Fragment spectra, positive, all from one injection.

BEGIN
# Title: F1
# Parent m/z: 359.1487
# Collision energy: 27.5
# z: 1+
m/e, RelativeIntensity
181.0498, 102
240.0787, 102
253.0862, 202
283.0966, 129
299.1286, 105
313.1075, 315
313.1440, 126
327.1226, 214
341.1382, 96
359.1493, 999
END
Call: C20H23O6+; most likely C20H22O6 as [M+H]+. No structure assigned. Likely class: 2-arylbenzofuran flavonoids.
Peak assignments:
359.1493: C20H23O6+ precursor
341.1382: C20H21O5+
327.1226: C19H19O5+
313.1440: C19H21O4+
313.1075: C18H17O5+
299.1286: C18H19O4+
283.0966: C17H15O4+
253.0862: C16H13O3+
240.0787: C15H12O3+•
181.0498: C9H9O4+
Possible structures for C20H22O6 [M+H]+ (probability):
COc1cc(-c2cc3cc(CCCO)cc(OC)c3o2)cc(OC)c1O (49%)
not listed (51%)

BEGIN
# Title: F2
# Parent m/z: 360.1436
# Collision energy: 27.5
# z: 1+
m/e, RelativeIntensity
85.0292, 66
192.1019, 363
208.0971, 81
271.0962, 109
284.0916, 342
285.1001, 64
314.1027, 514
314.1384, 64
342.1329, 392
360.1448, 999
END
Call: C19H22NO6+; most likely C19H21NO6 as [M+H]+. No structure assigned.
Peak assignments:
360.1448: C19H22NO6+ precursor
342.1329: C19H20NO5+
314.1384: C18H20NO4+
314.1027: C17H16NO5+
285.1001: C16H15NO4+•
284.0916: C16H14NO4+
271.0962: C16H15O4+
208.0971: C11H14NO3+
192.1019: C11H14NO2+
85.0292: C4H5O2+

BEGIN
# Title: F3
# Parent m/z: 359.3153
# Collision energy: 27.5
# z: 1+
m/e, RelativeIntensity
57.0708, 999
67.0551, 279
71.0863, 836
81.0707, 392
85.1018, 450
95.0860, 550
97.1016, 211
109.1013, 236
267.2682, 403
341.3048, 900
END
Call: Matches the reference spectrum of MG 18:0: C21H42O4, ion [M+H]+. Belongs to monoacylglycerol.
Peak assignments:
341.3048: C21H41O3+
267.2682: C18H35O+
109.1013: C8H13+
97.1016: C7H13+
95.0860: C7H11+
85.1018: C6H13+
81.0707: C6H9+
71.0863: C5H11+
67.0551: C5H7+
57.0708: C4H9+

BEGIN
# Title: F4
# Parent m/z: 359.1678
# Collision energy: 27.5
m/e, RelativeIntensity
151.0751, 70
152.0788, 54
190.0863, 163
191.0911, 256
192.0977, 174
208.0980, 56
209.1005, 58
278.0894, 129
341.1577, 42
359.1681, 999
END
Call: Unknown.

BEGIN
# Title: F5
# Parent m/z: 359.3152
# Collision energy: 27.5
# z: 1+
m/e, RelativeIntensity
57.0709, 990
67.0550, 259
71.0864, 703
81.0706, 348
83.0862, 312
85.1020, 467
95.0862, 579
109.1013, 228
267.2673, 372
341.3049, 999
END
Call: Lipid MG 18:0 (C21H42O4, [M+H]+), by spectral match. Class: monoacylglycerol.
Peak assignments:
341.3049: C21H41O3+
109.1013: C8H13+
95.0862: C7H11+
85.1020: C6H13+
83.0862: C6H11+
81.0706: C6H9+
71.0864: C5H11+
67.0550: C5H7+
57.0709: C4H9+

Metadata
Species named by the depositors: Coptis chinensis
Mass spectrometer: Q Exactive
Title: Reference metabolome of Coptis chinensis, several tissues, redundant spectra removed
